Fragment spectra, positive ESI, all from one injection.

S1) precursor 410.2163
moz=115.0757, intensity=391, ion=C6H11O2+
moz=143.0704, intensity=585, ion=C7H11O3+
moz=179.0340, intensity=887, ion=C9H7O4+
moz=189.0910, intensity=217, ion=C12H13O2+
moz=259.0965, intensity=543
moz=283.1326, intensity=190, ion=C18H19O3+ (loss of C3H13NO4)
moz=291.1230, intensity=237, ion=C16H19O5+ (loss of C5H13NO2)
moz=315.1588, intensity=432, ion=C19H23O4+ (loss of C2H9NO3)
moz=325.1436, intensity=189, ion=C20H21O4+ (loss of CH11NO3)
moz=333.1694, intensity=387, ion=C19H25O5+ (loss of C2H7NO2)
moz=347.1853, intensity=999, ion=C20H27O5+ (loss of CH5NO2)
moz=357.1692, intensity=185, ion=C21H25O5+ (loss of 2 H2O + NH3)
moz=375.1796, intensity=276, ion=C21H27O6+ (loss of H2O + NH3)
moz=393.1934, intensity=238
ID: Ion C21H32NO7+, likely [M+NH4]+ of C21H28O7; structure open. It comes off at 7.4 min.

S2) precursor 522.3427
moz=81.0705, intensity=45, ion=C6H9+
moz=91.0549, intensity=42, ion=C7H7+
moz=93.0705, intensity=62, ion=C7H9+
moz=95.0498, intensity=46, ion=C6H7O+
moz=105.0703, intensity=43, ion=C8H9+
moz=107.0860, intensity=39, ion=C8H11+
moz=109.0652, intensity=43, ion=C7H9O+
moz=110.0968, intensity=522, ion=C7H12N+
moz=119.0858, intensity=38, ion=C9H11+
moz=416.3163, intensity=70, ion=C26H42NO3+ (loss of C3H6O4)
moz=434.3268, intensity=162, ion=C26H44NO4+ (loss of C3H4O3)
moz=486.3240, intensity=43
moz=504.3326, intensity=170, ion=C29H46NO6+ (loss of H2O)
moz=522.3435, intensity=999, ion=precursor
ID: Ion formula C29H48NO7+; adduct and structure open. It comes off at 7.0 min.

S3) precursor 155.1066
moz=81.0704, intensity=62, ion=C6H9+ (loss of C3H6O2)
moz=95.0496, intensity=35
moz=95.0860, intensity=57, ion=C7H11+ (loss of C2H4O2)
moz=99.0809, intensity=22
moz=109.1015, intensity=999, ion=C8H13+ (loss of CH2O2)
moz=113.0600, intensity=58, ion=C6H9O2+ (loss of C3H6)
moz=127.1119, intensity=39
moz=137.0961, intensity=155, ion=C9H13O+ (loss of H2O)
moz=155.1066, intensity=263, ion=precursor
ID: Ion C9H15O2+, likely [M+H]+ of C9H14O2; structure open. It comes off at 7.0 min.
Candidates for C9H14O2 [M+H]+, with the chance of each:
- 2-nonen-4-olide, CCCCCC1C=CC(=O)O1 (43%)
- 2-butan-2-yl-2,3-dihydropyran-6-one, CCC(C)C1CC=CC(=O)O1 (5%)
- 2-butyl-3-methyl-2H-furan-5-one, CCCCC1OC(=O)C=C1C (3%)
- not listed (49%)

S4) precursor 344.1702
moz=107.0859, intensity=356, ion=C8H11+
moz=125.0963, intensity=208, ion=C8H13O+
moz=153.0911, intensity=245, ion=C9H13O2+ (loss of C7H13NO5)
moz=181.0860, intensity=445, ion=C10H13O3+ (loss of C6H13NO4)
moz=189.0910, intensity=205, ion=C12H13O2+ (loss of C4H13NO5)
moz=207.1016, intensity=356, ion=C12H15O3+ (loss of C4H11NO4)
moz=225.0757, intensity=311, ion=C11H13O5+ (loss of C5H13NO2)
moz=235.0965, intensity=420, ion=C13H15O4+ (loss of C3H11NO3)
moz=249.1121, intensity=523, ion=C14H17O4+ (loss of C2H9NO3)
moz=267.1227, intensity=282, ion=C14H19O5+ (loss of C2H7NO2)
moz=269.1020, intensity=256, ion=C13H17O6+ (loss of C3H9NO)
moz=277.1075, intensity=508, ion=C15H17O5+ (loss of CH9NO2)
moz=309.1338, intensity=999, ion=C16H21O6+ (loss of H2O + NH3)
moz=327.1439, intensity=884, ion=C16H23O7+ (loss of NH3)
ID: Ion C16H26NO7+, likely [M+NH4]+ of C16H22O7; structure open. It comes off at 6.7 min.

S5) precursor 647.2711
moz=86.0970, intensity=23
moz=122.0602, intensity=26
moz=255.0765, intensity=24
moz=320.1397, intensity=19
moz=362.1877, intensity=17
moz=390.1814, intensity=166, ion=C23H24N3O3+
moz=434.1687, intensity=43
moz=436.2234, intensity=117, ion=C25H30N3O4+
moz=446.2092, intensity=16
moz=464.2184, intensity=266, ion=C26H30N3O5+ (loss of C8H9NO4)
moz=508.2083, intensity=649, ion=C27H30N3O7+ (loss of C7H9NO2)
moz=603.2798, intensity=19
moz=629.2609, intensity=211, ion=C34H37N4O8+ (loss of H2O)
moz=647.2711, intensity=999, ion=precursor
ID: Ion C34H39N4O9+, likely [M+H]+ of C34H38N4O9; structure open. It comes off at 6.7 min.

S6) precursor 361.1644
moz=93.0705, intensity=298, ion=C7H9+
moz=95.0497, intensity=264, ion=C6H7O+
moz=109.0652, intensity=267, ion=C7H9O+
moz=119.0858, intensity=344, ion=C9H11+
moz=147.0806, intensity=275, ion=C10H11O+
moz=157.0415, intensity=364
moz=251.1436, intensity=264, ion=C18H19O+ (loss of C2H6O5)
moz=269.1541, intensity=284, ion=C18H21O2+ (loss of C2H4O4)
moz=297.1492, intensity=319, ion=C19H21O3+ (loss of CH2O2 + H2O)
moz=311.1647, intensity=262
moz=325.1439, intensity=266, ion=C20H21O4+ (loss of 2 H2O)
moz=329.1756, intensity=437
moz=343.1546, intensity=468, ion=C20H23O5+ (loss of H2O)
moz=361.1634, intensity=999, ion=precursor
ID: Ion formula C20H25O6+; adduct and structure open. It comes off at 6.9 min.

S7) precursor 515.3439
moz=84.0450, intensity=79, ion=C4H6NO+
moz=86.0970, intensity=999, ion=C5H12N+
moz=116.0709, intensity=304, ion=C5H10NO2+
moz=146.1176, intensity=418, ion=C7H16NO2+
moz=152.1071, intensity=119, ion=C9H14NO+
moz=184.1333, intensity=97, ion=C10H18NO2+
moz=197.1287, intensity=234, ion=C10H17N2O2+
moz=199.1805, intensity=52, ion=C11H23N2O+
moz=211.1441, intensity=135, ion=C11H19N2O2+
moz=229.1547, intensity=977, ion=C11H21N2O3+
moz=239.1395, intensity=88, ion=C12H19N2O3+
moz=257.1496, intensity=845, ion=C12H21N2O4+
moz=259.2016, intensity=471, ion=C13H27N2O3+
moz=370.2339, intensity=87, ion=C18H32N3O5+ (loss of C7H15NO2)
ID: Ion C25H47N4O7+, likely [M+H]+ of C25H46N4O7; structure open. It comes off at 6.9 min.

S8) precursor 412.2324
moz=191.0704, intensity=195, ion=C11H11O3+
moz=259.1327, intensity=161
moz=285.1483, intensity=136, ion=C18H21O3+ (loss of C3H13NO4)
moz=287.1280, intensity=276
moz=303.1588, intensity=656, ion=C18H23O4+ (loss of C3H11NO3)
moz=319.1541, intensity=181, ion=C18H23O5+ (loss of C3H11NO2)
moz=327.1589, intensity=131, ion=C20H23O4+ (loss of CH11NO3)
moz=345.1696, intensity=999, ion=C20H25O5+ (loss of CH9NO2)
moz=359.1853, intensity=137, ion=C21H27O5+ (loss of 2 H2O + NH3)
moz=363.1802, intensity=400, ion=C20H27O6+ (loss of CH7NO)
moz=377.1570, intensity=177
moz=377.1960, intensity=409, ion=C21H29O6+ (loss of H2O + NH3)
moz=395.1680, intensity=131
moz=412.2367, intensity=273, ion=precursor
ID: Ion C21H34NO7+, likely [M+NH4]+ of C21H30O7; structure open. It comes off at 7.1 min.

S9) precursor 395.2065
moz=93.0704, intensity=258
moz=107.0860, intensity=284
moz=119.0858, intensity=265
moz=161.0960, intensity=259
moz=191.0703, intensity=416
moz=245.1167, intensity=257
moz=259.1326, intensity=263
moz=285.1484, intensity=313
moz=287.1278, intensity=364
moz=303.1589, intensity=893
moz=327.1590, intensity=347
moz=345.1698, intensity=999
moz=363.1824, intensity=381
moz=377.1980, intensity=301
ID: Unassigned. It comes off at 7.0 min.

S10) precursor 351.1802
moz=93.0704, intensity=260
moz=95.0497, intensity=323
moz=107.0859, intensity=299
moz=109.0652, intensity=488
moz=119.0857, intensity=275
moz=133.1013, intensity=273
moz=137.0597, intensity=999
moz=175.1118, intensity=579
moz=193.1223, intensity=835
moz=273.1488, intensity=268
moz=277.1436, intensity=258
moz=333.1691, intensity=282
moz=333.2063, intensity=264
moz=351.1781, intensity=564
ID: No annotation. It comes off at 7.3 min.

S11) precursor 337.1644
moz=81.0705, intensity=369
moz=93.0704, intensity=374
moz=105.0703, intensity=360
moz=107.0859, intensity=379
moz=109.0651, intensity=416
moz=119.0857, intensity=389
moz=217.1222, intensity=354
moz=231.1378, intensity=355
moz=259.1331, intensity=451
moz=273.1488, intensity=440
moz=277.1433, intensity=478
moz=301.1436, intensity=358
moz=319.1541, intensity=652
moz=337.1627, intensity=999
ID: Unassigned. It comes off at 6.9 min.

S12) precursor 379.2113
moz=125.0599, intensity=310, ion=C7H9O2+
moz=143.0702, intensity=149, ion=C7H11O3+
moz=145.1013, intensity=133
moz=157.1010, intensity=134, ion=C12H13+
moz=163.1117, intensity=412, ion=C11H15O+
moz=181.1223, intensity=999, ion=C11H17O2+ (loss of C10H14O4)
moz=203.1066, intensity=135, ion=C13H15O2+ (loss of C8H16O4)
moz=269.1535, intensity=187, ion=C18H21O2+ (loss of C3H10O4)
moz=283.1690, intensity=133, ion=C19H23O2+ (loss of C2H8O4)
moz=287.1641, intensity=130, ion=C18H23O3+ (loss of C3H8O3)
moz=311.1638, intensity=224, ion=C20H23O3+ (loss of CH8O3)
moz=329.1743, intensity=336, ion=C20H25O4+ (loss of CH6O2)
moz=343.1906, intensity=120, ion=C21H27O4+ (loss of 2 H2O)
moz=361.2012, intensity=214, ion=C21H29O5+ (loss of H2O)
ID: Ion formula C21H31O6+; adduct and structure open. It comes off at 7.1 min.

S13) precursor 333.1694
moz=81.0704, intensity=259, ion=C6H9+
moz=93.0704, intensity=296, ion=C7H9+
moz=95.0496, intensity=299, ion=C6H7O+
moz=95.0860, intensity=259, ion=C7H11+
moz=105.0702, intensity=280, ion=C8H9+
moz=107.0859, intensity=285, ion=C8H11+
moz=109.0652, intensity=430, ion=C7H9O+
moz=119.0857, intensity=279, ion=C9H11+
moz=145.1012, intensity=268
moz=147.0804, intensity=243, ion=C10H11O+ (loss of C9H14O4)
moz=273.1490, intensity=251, ion=C17H21O3+ (loss of C2H4O2)
moz=315.1591, intensity=341, ion=C19H23O4+ (loss of H2O)
moz=315.1956, intensity=287
moz=333.1687, intensity=999, ion=precursor
ID: Ion formula C19H25O5+; adduct and structure open. Co-elutes with S10, which gives this ion as a fragment: possibly formed in the source. It comes off at 7.3 min.

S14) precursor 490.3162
moz=81.0341, intensity=26
moz=81.0705, intensity=43, ion=C6H9+
moz=91.0547, intensity=32
moz=93.0704, intensity=64, ion=C7H9+
moz=95.0496, intensity=33
moz=95.0860, intensity=25
moz=105.0702, intensity=25
moz=107.0860, intensity=26
moz=109.0651, intensity=30
moz=110.0968, intensity=888, ion=C7H12N+
moz=416.3161, intensity=99, ion=C26H42NO3+ (loss of C2H2O3)
moz=454.2946, intensity=28
moz=472.3060, intensity=382, ion=C28H42NO5+ (loss of H2O)
moz=490.3168, intensity=999, ion=precursor
ID: Ion formula C28H44NO6+; adduct and structure open. It comes off at 7.1 min.

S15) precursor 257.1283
moz=119.0857, intensity=76, ion=C9H11+ (loss of C6H6N2O2)
moz=179.1066, intensity=78, ion=C11H15O2+ (loss of C4H2N2)
moz=184.1121, intensity=82, ion=C13H14N+ (loss of C2H3NO2)
moz=197.0835, intensity=68, ion=C13H11NO+•
moz=200.0941, intensity=121, ion=C12H12N2O+•
moz=201.1390, intensity=99, ion=C13H17N2+ (loss of C2O2)
moz=212.1070, intensity=211, ion=C14H14NO+ (loss of CH3NO)
moz=228.0887, intensity=406, ion=C13H12N2O2+•
moz=229.0976, intensity=387, ion=C13H13N2O2+ (loss of C2H4)
moz=229.1339, intensity=658, ion=C14H17N2O+ (loss of CO)
moz=240.1022, intensity=75, ion=C15H14NO2+ (loss of NH3)
moz=241.0970, intensity=103, ion=C14H13N2O2+ (loss of CH4)
moz=242.1049, intensity=604, ion=C14H14N2O2+•
moz=257.1288, intensity=999, ion=precursor
ID: Ion formula C15H17N2O2+; adduct and structure open. It comes off at 7.2 min.

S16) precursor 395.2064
moz=107.0860, intensity=185, ion=C8H11+
moz=191.0703, intensity=399, ion=C11H11O3+
moz=217.1227, intensity=223, ion=C14H17O2+ (loss of C7H14O5)
moz=219.1011, intensity=277, ion=C13H15O3+ (loss of C8H16O4)
moz=245.1170, intensity=286, ion=C15H17O3+ (loss of C6H14O4)
moz=259.1329, intensity=445, ion=C16H19O3+ (loss of C5H12O4)
moz=261.1118, intensity=323, ion=C15H17O4+ (loss of C6H14O3)
moz=261.1483, intensity=208, ion=C16H21O3+ (loss of C5H10O4)
moz=285.1483, intensity=242, ion=C18H21O3+ (loss of C3H10O4)
moz=287.1278, intensity=570
moz=303.1590, intensity=999, ion=C18H23O4+ (loss of C3H8O3)
moz=319.1541, intensity=346, ion=C18H23O5+ (loss of C3H8O2)
moz=345.1698, intensity=983, ion=C20H25O5+ (loss of CH6O2)
moz=377.1986, intensity=184
ID: Ion C21H31O7+, likely [M+H]+ of C21H30O7; structure open. It comes off at 6.9 min.

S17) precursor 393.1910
moz=81.0705, intensity=240, ion=C6H9+
moz=93.0705, intensity=238, ion=C7H9+
moz=109.0652, intensity=307, ion=C7H9O+
moz=109.1015, intensity=217, ion=C8H13+
moz=119.0857, intensity=242, ion=C9H11+
moz=121.0650, intensity=221, ion=C8H9O+
moz=137.0597, intensity=281, ion=C8H9O2+
moz=161.0960, intensity=233, ion=C11H13O+
moz=176.0917, intensity=214
moz=179.0340, intensity=341, ion=C9H7O4+
moz=315.1589, intensity=265, ion=C19H23O4+ (loss of C2H6O3)
moz=329.1748, intensity=233, ion=C20H25O4+ (loss of CH2O2 + H2O)
moz=375.1790, intensity=219
moz=393.1890, intensity=999, ion=precursor
ID: Ion C21H29O7+, likely [M+H]+ of C21H28O7; structure open. It comes off at 7.3 min.

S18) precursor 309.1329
moz=107.0859, intensity=473, ion=C8H11+
moz=119.0858, intensity=538, ion=C9H11+ (loss of C7H10O6)
moz=197.0807, intensity=461, ion=C10H13O4+ (loss of C6H8O2)
moz=217.0860, intensity=599, ion=C13H13O3+ (loss of C3H8O3)
moz=217.1217, intensity=480, ion=C14H17O2+ (loss of C2H4O4)
moz=231.1017, intensity=999, ion=C14H15O3+ (loss of C2H6O3)
moz=231.1371, intensity=458
moz=259.0971, intensity=460, ion=C15H15O4+ (loss of CH6O2)
moz=263.1283, intensity=469, ion=C15H19O4+ (loss of CH2O2)
moz=274.1882, intensity=494
moz=277.1443, intensity=483
moz=291.1232, intensity=582, ion=C16H19O5+ (loss of H2O)
moz=291.1612, intensity=452
moz=309.1321, intensity=600, ion=precursor
ID: Ion C16H21O6+, likely [M+H]+ of C16H20O6; structure open. It comes off at 7.2 min.

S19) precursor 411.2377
moz=115.0756, intensity=446, ion=C6H11O2+
moz=121.1014, intensity=318
moz=143.0706, intensity=559, ion=C7H11O3+
moz=149.0598, intensity=419, ion=C9H9O2+
moz=163.0754, intensity=407, ion=C10H11O2+
moz=163.1117, intensity=778, ion=C11H15O+
moz=181.1222, intensity=999, ion=C11H17O2+
moz=195.1016, intensity=938, ion=C11H15O3+
moz=301.1795, intensity=685, ion=C19H25O3+ (loss of C3H10O4)
moz=311.1639, intensity=373, ion=C20H23O3+ (loss of C2H12O4)
moz=319.1903, intensity=426, ion=C19H27O4+ (loss of C3H8O3)
moz=329.1747, intensity=757, ion=C20H25O4+ (loss of C2H10O3)
moz=347.1852, intensity=312, ion=C20H27O5+ (loss of C2H8O2)
moz=361.2013, intensity=377, ion=C21H29O5+ (loss of CH6O2)
ID: Ion C22H35O7+, likely [M+H]+ of C22H34O7; structure open. It comes off at 7.0 min.

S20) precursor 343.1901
moz=81.0705, intensity=139, ion=C6H9+
moz=93.0704, intensity=132, ion=C7H9+
moz=105.0703, intensity=135, ion=C8H9+
moz=107.0858, intensity=135, ion=C8H11+
moz=119.0858, intensity=167, ion=C9H11+
moz=131.0856, intensity=146
moz=145.1012, intensity=203
moz=157.1012, intensity=131, ion=C12H13+ (loss of C9H14O4)
moz=265.1588, intensity=196, ion=C19H21O+ (loss of C2H6O3)
moz=269.1536, intensity=973, ion=C18H21O2+ (loss of C3H6O2)
moz=293.1544, intensity=162, ion=C20H21O2+ (loss of CH6O2)
moz=311.1642, intensity=999, ion=C20H23O3+ (loss of CH4O)
moz=325.1441, intensity=137
moz=343.1909, intensity=413, ion=precursor
ID: Ion formula C21H27O4+; adduct and structure open. It comes off at 7.1 min.

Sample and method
Source given for the study: environmental samples
Mass spectrometer: Q Exactive
Sample: method: IODA acquisition, positive mode; material: seawater dissolved organic matter
Project: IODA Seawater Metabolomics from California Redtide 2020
